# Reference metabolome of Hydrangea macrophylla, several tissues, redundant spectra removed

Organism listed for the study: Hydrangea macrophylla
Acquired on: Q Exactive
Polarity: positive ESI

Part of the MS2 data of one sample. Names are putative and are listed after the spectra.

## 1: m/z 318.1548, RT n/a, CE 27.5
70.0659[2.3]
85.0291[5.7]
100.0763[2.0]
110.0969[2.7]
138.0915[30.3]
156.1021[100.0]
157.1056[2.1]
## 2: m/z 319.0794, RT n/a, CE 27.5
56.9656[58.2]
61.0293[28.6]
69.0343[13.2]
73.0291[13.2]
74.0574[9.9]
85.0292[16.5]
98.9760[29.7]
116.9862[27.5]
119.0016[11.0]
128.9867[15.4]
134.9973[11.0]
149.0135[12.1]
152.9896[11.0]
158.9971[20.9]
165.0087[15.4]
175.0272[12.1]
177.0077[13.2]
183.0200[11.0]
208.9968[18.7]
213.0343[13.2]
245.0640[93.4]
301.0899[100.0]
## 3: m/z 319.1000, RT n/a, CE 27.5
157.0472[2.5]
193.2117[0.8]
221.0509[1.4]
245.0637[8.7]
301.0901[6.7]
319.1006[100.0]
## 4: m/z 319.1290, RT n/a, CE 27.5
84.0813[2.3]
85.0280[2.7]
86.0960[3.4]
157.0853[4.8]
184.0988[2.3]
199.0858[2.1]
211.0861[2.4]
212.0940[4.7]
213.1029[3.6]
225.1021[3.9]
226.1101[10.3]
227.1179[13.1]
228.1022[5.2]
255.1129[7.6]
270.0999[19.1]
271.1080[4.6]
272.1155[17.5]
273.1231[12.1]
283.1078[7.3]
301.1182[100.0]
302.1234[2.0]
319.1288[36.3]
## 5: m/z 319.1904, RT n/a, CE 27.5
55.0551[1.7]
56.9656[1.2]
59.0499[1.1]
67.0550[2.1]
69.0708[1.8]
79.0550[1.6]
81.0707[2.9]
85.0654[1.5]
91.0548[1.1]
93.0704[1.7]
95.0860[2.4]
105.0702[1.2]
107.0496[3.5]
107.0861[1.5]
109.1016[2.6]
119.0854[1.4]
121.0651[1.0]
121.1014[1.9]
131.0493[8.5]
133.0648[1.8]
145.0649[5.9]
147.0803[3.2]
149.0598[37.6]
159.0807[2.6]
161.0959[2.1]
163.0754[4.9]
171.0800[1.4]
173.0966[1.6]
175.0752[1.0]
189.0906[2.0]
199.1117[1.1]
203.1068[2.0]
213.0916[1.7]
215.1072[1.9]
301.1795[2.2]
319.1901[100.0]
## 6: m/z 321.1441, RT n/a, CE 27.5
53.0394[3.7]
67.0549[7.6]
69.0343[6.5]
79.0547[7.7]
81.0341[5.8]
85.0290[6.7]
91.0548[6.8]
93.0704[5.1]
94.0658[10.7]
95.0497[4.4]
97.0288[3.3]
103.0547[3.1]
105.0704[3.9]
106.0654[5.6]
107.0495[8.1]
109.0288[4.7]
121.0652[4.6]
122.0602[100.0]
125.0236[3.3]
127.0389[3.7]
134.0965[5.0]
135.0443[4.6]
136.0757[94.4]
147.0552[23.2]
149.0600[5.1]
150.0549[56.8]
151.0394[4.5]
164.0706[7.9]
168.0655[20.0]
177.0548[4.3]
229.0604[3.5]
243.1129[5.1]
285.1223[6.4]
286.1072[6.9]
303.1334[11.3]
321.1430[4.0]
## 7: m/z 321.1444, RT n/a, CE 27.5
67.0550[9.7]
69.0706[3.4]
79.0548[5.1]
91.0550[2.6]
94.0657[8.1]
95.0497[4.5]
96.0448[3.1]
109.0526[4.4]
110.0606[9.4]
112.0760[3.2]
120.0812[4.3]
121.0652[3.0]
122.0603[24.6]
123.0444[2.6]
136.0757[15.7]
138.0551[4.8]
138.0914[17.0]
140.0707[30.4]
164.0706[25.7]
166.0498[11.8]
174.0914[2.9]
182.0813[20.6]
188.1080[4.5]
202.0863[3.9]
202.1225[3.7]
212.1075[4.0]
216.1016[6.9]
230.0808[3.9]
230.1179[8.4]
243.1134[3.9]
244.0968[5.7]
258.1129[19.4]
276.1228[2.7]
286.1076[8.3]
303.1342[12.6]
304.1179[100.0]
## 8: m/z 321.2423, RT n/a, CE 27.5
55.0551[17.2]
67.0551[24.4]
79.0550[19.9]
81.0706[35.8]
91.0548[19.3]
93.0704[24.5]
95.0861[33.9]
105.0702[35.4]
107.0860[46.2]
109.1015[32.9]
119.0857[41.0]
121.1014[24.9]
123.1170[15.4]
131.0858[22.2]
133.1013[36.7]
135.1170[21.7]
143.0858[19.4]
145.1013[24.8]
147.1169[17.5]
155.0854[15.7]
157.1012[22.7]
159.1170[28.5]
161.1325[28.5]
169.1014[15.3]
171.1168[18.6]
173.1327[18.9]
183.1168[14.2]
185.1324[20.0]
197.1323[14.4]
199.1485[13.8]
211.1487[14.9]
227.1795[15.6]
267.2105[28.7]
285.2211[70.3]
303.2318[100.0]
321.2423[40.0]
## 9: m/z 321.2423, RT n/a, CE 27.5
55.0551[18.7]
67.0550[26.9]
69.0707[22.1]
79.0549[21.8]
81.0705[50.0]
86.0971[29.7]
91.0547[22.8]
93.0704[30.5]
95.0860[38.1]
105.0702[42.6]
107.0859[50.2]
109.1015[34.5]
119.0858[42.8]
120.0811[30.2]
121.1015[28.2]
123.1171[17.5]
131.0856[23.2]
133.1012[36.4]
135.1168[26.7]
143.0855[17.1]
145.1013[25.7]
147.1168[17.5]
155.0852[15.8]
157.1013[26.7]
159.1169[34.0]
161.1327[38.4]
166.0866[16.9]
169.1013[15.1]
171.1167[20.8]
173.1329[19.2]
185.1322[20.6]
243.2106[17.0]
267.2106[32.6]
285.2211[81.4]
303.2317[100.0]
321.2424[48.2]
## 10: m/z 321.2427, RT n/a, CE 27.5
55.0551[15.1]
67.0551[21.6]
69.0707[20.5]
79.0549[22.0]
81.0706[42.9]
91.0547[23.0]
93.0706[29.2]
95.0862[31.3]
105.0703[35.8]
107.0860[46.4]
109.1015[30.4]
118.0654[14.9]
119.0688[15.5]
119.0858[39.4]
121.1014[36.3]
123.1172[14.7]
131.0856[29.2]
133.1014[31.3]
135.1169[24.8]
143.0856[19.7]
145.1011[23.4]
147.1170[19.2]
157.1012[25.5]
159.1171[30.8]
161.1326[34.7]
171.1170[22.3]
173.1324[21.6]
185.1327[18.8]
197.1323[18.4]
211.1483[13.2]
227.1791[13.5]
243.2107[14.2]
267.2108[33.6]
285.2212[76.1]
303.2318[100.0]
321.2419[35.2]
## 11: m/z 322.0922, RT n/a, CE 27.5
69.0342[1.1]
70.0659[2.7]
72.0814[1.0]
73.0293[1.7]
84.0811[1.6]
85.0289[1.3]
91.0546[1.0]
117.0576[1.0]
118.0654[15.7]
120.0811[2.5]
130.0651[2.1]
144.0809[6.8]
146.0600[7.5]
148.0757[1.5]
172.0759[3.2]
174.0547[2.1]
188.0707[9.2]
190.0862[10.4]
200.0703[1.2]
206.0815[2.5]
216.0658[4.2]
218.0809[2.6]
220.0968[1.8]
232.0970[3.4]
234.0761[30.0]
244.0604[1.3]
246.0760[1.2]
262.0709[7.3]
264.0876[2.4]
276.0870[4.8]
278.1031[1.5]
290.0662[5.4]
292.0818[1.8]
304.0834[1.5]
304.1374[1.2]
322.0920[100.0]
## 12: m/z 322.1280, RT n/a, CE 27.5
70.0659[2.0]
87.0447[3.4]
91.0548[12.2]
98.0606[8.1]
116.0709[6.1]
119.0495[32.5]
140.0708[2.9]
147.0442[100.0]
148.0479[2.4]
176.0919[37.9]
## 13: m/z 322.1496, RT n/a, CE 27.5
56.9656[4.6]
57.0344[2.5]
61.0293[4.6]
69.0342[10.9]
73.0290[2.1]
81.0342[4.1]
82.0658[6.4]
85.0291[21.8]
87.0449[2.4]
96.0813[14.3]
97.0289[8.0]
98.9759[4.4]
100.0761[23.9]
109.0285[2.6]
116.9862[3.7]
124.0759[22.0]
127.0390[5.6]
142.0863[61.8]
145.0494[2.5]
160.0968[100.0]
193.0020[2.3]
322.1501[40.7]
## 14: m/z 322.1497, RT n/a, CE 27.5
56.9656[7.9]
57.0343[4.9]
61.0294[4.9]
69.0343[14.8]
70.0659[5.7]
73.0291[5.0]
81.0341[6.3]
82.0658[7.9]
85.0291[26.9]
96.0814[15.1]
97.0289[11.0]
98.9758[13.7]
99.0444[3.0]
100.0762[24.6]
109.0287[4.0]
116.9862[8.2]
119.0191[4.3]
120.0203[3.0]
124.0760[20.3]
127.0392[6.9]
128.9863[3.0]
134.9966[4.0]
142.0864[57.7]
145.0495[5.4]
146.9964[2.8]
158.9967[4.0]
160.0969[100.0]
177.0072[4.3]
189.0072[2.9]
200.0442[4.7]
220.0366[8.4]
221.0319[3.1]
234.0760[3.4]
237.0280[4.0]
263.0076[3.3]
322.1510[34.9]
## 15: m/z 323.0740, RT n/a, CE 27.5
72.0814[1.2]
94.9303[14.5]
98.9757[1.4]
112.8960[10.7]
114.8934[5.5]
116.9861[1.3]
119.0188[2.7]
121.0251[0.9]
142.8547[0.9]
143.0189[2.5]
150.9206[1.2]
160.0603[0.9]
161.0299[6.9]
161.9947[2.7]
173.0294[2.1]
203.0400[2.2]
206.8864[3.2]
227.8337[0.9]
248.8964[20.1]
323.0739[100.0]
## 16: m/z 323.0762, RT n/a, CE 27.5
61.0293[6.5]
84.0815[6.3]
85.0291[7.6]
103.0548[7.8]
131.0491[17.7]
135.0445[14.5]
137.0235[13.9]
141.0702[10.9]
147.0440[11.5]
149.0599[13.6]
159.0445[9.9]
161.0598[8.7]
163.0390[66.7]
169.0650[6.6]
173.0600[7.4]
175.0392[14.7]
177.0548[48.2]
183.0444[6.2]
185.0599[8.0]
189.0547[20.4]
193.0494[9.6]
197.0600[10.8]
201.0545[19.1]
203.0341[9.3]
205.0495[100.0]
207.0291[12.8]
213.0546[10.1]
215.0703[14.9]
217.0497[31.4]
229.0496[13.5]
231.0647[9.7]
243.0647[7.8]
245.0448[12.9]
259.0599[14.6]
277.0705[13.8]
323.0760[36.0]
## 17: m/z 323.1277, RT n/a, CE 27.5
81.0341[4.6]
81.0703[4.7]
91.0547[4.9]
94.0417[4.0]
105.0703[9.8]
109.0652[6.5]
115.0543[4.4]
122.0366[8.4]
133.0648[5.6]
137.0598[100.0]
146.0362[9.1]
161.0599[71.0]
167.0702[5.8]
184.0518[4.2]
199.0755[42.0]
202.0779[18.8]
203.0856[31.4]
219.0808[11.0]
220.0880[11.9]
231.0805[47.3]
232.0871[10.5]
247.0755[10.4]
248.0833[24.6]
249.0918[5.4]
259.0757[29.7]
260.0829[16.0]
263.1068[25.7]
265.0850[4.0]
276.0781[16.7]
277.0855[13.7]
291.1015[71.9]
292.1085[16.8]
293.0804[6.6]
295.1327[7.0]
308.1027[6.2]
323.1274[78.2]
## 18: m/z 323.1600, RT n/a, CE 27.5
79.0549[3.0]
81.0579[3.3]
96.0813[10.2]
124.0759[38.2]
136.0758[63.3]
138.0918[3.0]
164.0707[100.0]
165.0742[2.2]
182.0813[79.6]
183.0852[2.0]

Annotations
1 (318.1548): Ion C14H24NO7+, likely [M+H]+ of C14H23NO7; structure open.
Peak assignments: 85.0291: C4H5O2+; 138.0915: C8H12NO+; 156.1021: C8H14NO2+
2 (319.0794): Unassigned.
3 (319.1000): Ion C11H20NaO9+, likely [M+Na]+ of C11H20O9; structure open. Confidence 0.96.
Peak assignments: 157.0472: C5H10NaO4+; 245.0637: C8H14NaO7+ (loss of C3H6O2); 301.0901: C11H18NaO8+ (loss of H2O); 319.1006: C11H20NaO9+ (precursor)
4 (319.1290): Ion C16H19N2O5+, likely [M+H]+ of C16H18N2O5; structure open.
Peak assignments: 226.1101: C14H14N2O+•; 227.1179: C14H15N2O+ (loss of C2H4O4); 228.1022: C14H14NO2+ (loss of C2H5NO3); 255.1129: C15H15N2O2+ (loss of CH2O2 + H2O); 270.0999: C15H14N2O3+•; 271.1080: C15H15N2O3+ (loss of CH4O2); 272.1155: C15H16N2O3+•; 273.1231: C15H17N2O3+ (loss of CH2O2); 283.1078: C16H15N2O3+ (loss of 2 H2O); 301.1182: C16H17N2O4+ (loss of H2O); 319.1288: C16H19N2O5+ (precursor)
5 (319.1904): Ion C19H27O4+, likely [M+H]+ of C19H26O4; structure open. Confidence 0.93.
Peak assignments: 55.0551: C4H7+; 67.0550: C5H7+; 69.0708: C5H9+; 79.0550: C6H7+; 81.0707: C6H9+; 93.0704: C7H9+; 95.0860: C7H11+; 107.0496: C7H7O+; 109.1016: C8H13+; 121.1014: C9H13+; 131.0493: C9H7O+; 133.0648: C9H9O+; 145.0649: C10H9O+; 147.0803: C10H11O+; 149.0598: C9H9O2+; 159.0807: C11H11O+; 161.0959: C11H13O+; 163.0754: C10H11O2+; 173.0966: C12H13O+; 189.0906: C12H13O2+; 203.1068: C13H15O2+; 215.1072: C14H15O2+; 319.1901: C19H27O4+ (precursor)
6 (321.1441): Ion C16H21N2O5+, likely [M+H]+ of C16H20N2O5; structure open. Confidence 0.83.
Peak assignments: 67.0549: C5H7+; 69.0343: C4H5O+; 79.0547: C6H7+; 81.0341: C5H5O+; 85.0290: C4H5O2+; 91.0548: C7H7+; 93.0704: C7H9+; 94.0658: C6H8N+; 95.0497: C6H7O+; 106.0654: C7H8N+; 107.0495: C7H7O+; 109.0288: C6H5O2+; 121.0652: C8H9O+; 122.0602: C7H8NO+; 134.0965: C9H12N+; 135.0443: C8H7O2+; 136.0757: C8H10NO+; 147.0552: C8H7N2O+; 150.0549: C8H8NO2+; 151.0394: C8H7O3+; 164.0706: C9H10NO2+; 168.0655: C8H10NO3+; 177.0548: C10H9O3+; 243.1129: C14H15N2O2+ (loss of C2H6O3); 286.1072: C16H16NO4+ (loss of H2O + NH3); 321.1430: C16H21N2O5+ (precursor)
7 (321.1444): Composition C16H21N2O5+; not identified further. Confidence 1.00.
Peak assignments: 67.0550: C5H7+; 79.0548: C6H7+; 94.0657: C6H8N+; 95.0497: C6H7O+; 110.0606: C6H8NO+; 120.0812: C8H10N+; 122.0603: C7H8NO+; 136.0757: C8H10NO+; 138.0551: C7H8NO2+; 138.0914: C8H12NO+; 140.0707: C7H10NO2+; 164.0706: C9H10NO2+; 166.0498: C8H8NO3+; 182.0813: C9H12NO3+; 188.1080: C12H14NO+; 212.1075: C14H14NO+; 216.1016: C13H14NO2+; 230.1179: C14H16NO2+ (loss of C2H5NO3); 244.0968: C14H14NO3+ (loss of C2H7NO2); 258.1129: C15H16NO3+ (loss of CH5NO2); 286.1076: C16H16NO4+ (loss of H2O + NH3); 303.1342: C16H19N2O4+ (loss of H2O); 304.1179: C16H18NO5+ (loss of NH3)
8 (321.2423): Ion C20H33O3+, likely [M+H]+ of C20H32O3; structure open. Confidence 0.84.
Peak assignments: 55.0551: C4H7+; 67.0551: C5H7+; 79.0550: C6H7+; 81.0706: C6H9+; 91.0548: C7H7+; 93.0704: C7H9+; 95.0861: C7H11+; 105.0702: C8H9+; 107.0860: C8H11+; 109.1015: C8H13+; 119.0857: C9H11+; 121.1014: C9H13+; 123.1170: C9H15+; 131.0858: C10H11+; 133.1013: C10H13+; 135.1170: C10H15+; 143.0858: C11H11+; 145.1013: C11H13+; 147.1169: C11H15+; 155.0854: C12H11+; 157.1012: C12H13+; 159.1170: C12H15+; 161.1325: C12H17+; 169.1014: C13H13+; 171.1168: C13H15+; 173.1327: C13H17+; 227.1795: C17H23+ (loss of C3H10O3); 267.2105: C20H27+ (loss of 3 H2O); 285.2211: C20H29O+ (loss of 2 H2O); 303.2318: C20H31O2+ (loss of H2O); 321.2423: C20H33O3+ (precursor)
Ranked candidates for C20H34O4 [M+H-H2O]+: Kirenol, CC1(C(O)CO)C=C2CCC3C(C)(CO)CC(O)CC3(C)C2CC1 7%; aphidicolin, CC1(CO)C(O)CCC2(C)C1CCC1CC3CC12CCC3(O)CO 3%; 17-hydroxycyclooctatin, (rel)-, CC(CO)C1CCC2(C)CC3C(CO)CC(O)C3C(C)(O)CC=C12 3%; none of these 87%
9 (321.2423): C20H34O4, seen as [M+H-H2O]+. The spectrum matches aphidicolin, CC1(CO)C(O)CCC2(C)C1CCC1CC3CC12CCC3(O)CO (MSI level 2).
Peak assignments: 55.0551: C4H7+; 67.0550: C5H7+; 69.0707: C5H9+; 79.0549: C6H7+; 81.0705: C6H9+; 91.0547: C7H7+; 93.0704: C7H9+; 95.0860: C7H11+; 105.0702: C8H9+; 107.0859: C8H11+; 109.1015: C8H13+; 119.0858: C9H11+; 121.1015: C9H13+; 123.1171: C9H15+; 131.0856: C10H11+; 133.1012: C10H13+; 135.1168: C10H15+; 143.0855: C11H11+; 145.1013: C11H13+; 147.1168: C11H15+; 155.0852: C12H11+; 157.1013: C12H13+; 159.1169: C12H15+; 161.1327: C12H17+; 169.1013: C13H13+; 171.1167: C13H15+; 173.1329: C13H17+; 267.2106: C20H27+ (loss of 3 H2O); 285.2211: C20H29O+ (loss of 2 H2O); 303.2317: C20H31O2+ (loss of H2O); 321.2424: C20H33O3+ (precursor)
10 (321.2427): Composition C20H33O3+; not identified further.
Peak assignments: 55.0551: C4H7+; 67.0551: C5H7+; 69.0707: C5H9+; 79.0549: C6H7+; 81.0706: C6H9+; 91.0547: C7H7+; 93.0706: C7H9+; 95.0862: C7H11+; 105.0703: C8H9+; 107.0860: C8H11+; 109.1015: C8H13+; 119.0858: C9H11+; 121.1014: C9H13+; 123.1172: C9H15+; 131.0856: C10H11+; 133.1014: C10H13+; 135.1169: C10H15+; 143.0856: C11H11+; 145.1011: C11H13+; 147.1170: C11H15+; 157.1012: C12H13+; 159.1171: C12H15+; 161.1326: C12H17+; 171.1170: C13H15+; 173.1324: C13H17+; 227.1791: C17H23+ (loss of C3H10O3); 243.2107: C18H27+ (loss of C2H6O3); 267.2108: C20H27+ (loss of 3 H2O); 285.2212: C20H29O+ (loss of 2 H2O); 303.2318: C20H31O2+ (loss of H2O); 321.2419: C20H33O3+ (precursor)
11 (322.0922): Composition C15H16NO7+; not identified further. Confidence 1.00.
Peak assignments: 70.0659: C4H8N+; 73.0293: C3H5O2+; 84.0811: C5H10N+; 85.0289: C4H5O2+; 118.0654: C8H8N+; 120.0811: C8H10N+; 130.0651: C9H8N+; 144.0809: C10H10N+; 146.0600: C9H8NO+; 148.0757: C9H10NO+; 172.0759: C11H10NO+; 174.0547: C10H8NO2+; 188.0707: C11H10NO2+; 190.0862: C11H12NO2+; 200.0703: C12H10NO2+; 206.0815: C11H12NO3+; 216.0658: C12H10NO3+; 218.0809: C12H12NO3+; 220.0968: C12H14NO3+; 232.0970: C13H14NO3+ (loss of C2H2O4); 234.0761: C12H12NO4+ (loss of C3H4O3); 244.0604: C13H10NO4+ (loss of C2H6O3); 246.0760: C13H12NO4+ (loss of C2H4O3); 262.0709: C13H12NO5+ (loss of C2H4O2); 264.0876: C13H14NO5+ (loss of C2H2O2); 276.0870: C14H14NO5+ (loss of CH2O2); 278.1031: C14H16NO5+ (loss of CO2); 290.0662: C14H12NO6+ (loss of CH4O); 292.0818: C14H14NO6+ (loss of CH2O); 322.0920: C15H16NO7+ (precursor)
12 (322.1280): Ion C16H20NO6+, likely [M+H]+ of C16H19NO6; structure open.
Peak assignments: 91.0548: C7H7+; 98.0606: C5H8NO+; 116.0709: C5H10NO2+; 119.0495: C8H7O+; 147.0442: C9H7O2+; 176.0919: C7H14NO4+
13 (322.1496): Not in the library, but it fragments like 4,4-dimethyl-3-[(2S,3R,4S,5S,6R)-3,4,5-trihydroxy-6-(hydroxymethyl)oxan-2-yl]oxyoxolan-2-one (CC1(C)COC(=O)C1OC1OC(CO)C(O)C(O)C1O) offset by +29.0265 = +CH3N. 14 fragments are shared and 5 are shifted. Likely C13H23NO8, observed as [M+H]+. The formula is firmer than the structure.
Peak assignments: 57.0344: C3H5O+; 61.0293: C2H5O2+; 69.0342: C4H5O+; 73.0290: C3H5O2+; 81.0342: C5H5O+; 85.0291: C4H5O2+; 87.0449: C4H7O2+; 96.0813: C6H10N+; 97.0289: C5H5O2+; 100.0761: C5H10NO+; 109.0285: C6H5O2+; 124.0759: C7H10NO+; 127.0390: C6H7O3+; 142.0863: C7H12NO2+; 145.0494: C6H9O4+; 160.0968: C7H14NO3+; 322.1501: C13H24NO8+ (precursor)
14 (322.1497): Ion C13H24NO8+, likely [M+H]+ of C13H23NO8; structure open. Confidence 0.82.
Peak assignments: 57.0343: C3H5O+; 61.0294: C2H5O2+; 69.0343: C4H5O+; 70.0659: C4H8N+; 73.0291: C3H5O2+; 81.0341: C5H5O+; 82.0658: C5H8N+; 85.0291: C4H5O2+; 96.0814: C6H10N+; 97.0289: C5H5O2+; 100.0762: C5H10NO+; 109.0287: C6H5O2+; 124.0760: C7H10NO+; 127.0392: C6H7O3+; 142.0864: C7H12NO2+; 145.0495: C6H9O4+; 160.0969: C7H14NO3+; 322.1510: C13H24NO8+ (precursor)
15 (323.0740): No confident match or formula.
16 (323.0762): Ion C15H15O8+, likely [M+H]+ of C15H14O8; structure open. Confidence 0.96.
Peak assignments: 61.0293: C2H5O2+; 85.0291: C4H5O2+; 103.0548: C8H7+; 131.0491: C9H7O+; 135.0445: C8H7O2+; 137.0235: C7H5O3+; 141.0702: C11H9+; 147.0440: C9H7O2+; 149.0599: C9H9O2+; 159.0445: C10H7O2+; 161.0598: C10H9O2+; 163.0390: C9H7O3+; 169.0650: C12H9O+; 173.0600: C11H9O2+; 175.0392: C10H7O3+; 177.0548: C10H9O3+; 183.0444: C12H7O2+; 185.0599: C12H9O2+; 189.0547: C11H9O3+; 193.0494: C10H9O4+; 197.0600: C13H9O2+; 201.0545: C12H9O3+; 203.0341: C11H7O4+; 205.0495: C11H9O4+; 207.0291: C10H7O5+; 213.0546: C13H9O3+; 215.0703: C13H11O3+; 217.0497: C12H9O4+; 229.0496: C13H9O4+ (loss of C2H6O4); 245.0448: C13H9O5+ (loss of C2H6O3); 259.0599: C14H11O5+ (loss of CH2O2 + H2O); 277.0705: C14H13O6+ (loss of CH2O2); 323.0760: C15H15O8+ (precursor)
17 (323.1277): Composition C20H19O4+; not identified further. Confidence 1.00.
Peak assignments: 81.0341: C5H5O+; 81.0703: C6H9+; 91.0547: C7H7+; 105.0703: C8H9+; 109.0652: C7H9O+; 115.0543: C9H7+; 133.0648: C9H9O+; 137.0598: C8H9O2+; 161.0599: C10H9O2+; 167.0702: C9H11O3+; 199.0755: C13H11O2+; 202.0779: C16H10+•; 203.0856: C16H11+; 219.0808: C16H11O+; 220.0880: C16H12O+•; 231.0805: C17H11O+ (loss of C3H8O3); 247.0755: C17H11O2+ (loss of C3H8O2); 248.0833: C17H12O2+•; 249.0918: C17H13O2+ (loss of C3H6O2); 259.0757: C18H11O2+ (loss of C2H8O2); 260.0829: C18H12O2+•; 263.1068: C18H15O2+ (loss of C2H4O2); 276.0781: C18H12O3+•; 291.1015: C19H15O3+ (loss of CH4O); 295.1327: C19H19O3+ (loss of CO); 323.1274: C20H19O4+ (precursor)
18 (323.1600): Best ion formula, uncertain: C16H23N2O5+. Confidence 0.51.
Peak assignments: 96.0813: C6H10N+; 124.0759: C7H10NO+; 136.0758: C8H10NO+; 164.0707: C9H10NO2+; 182.0813: C9H12NO3+
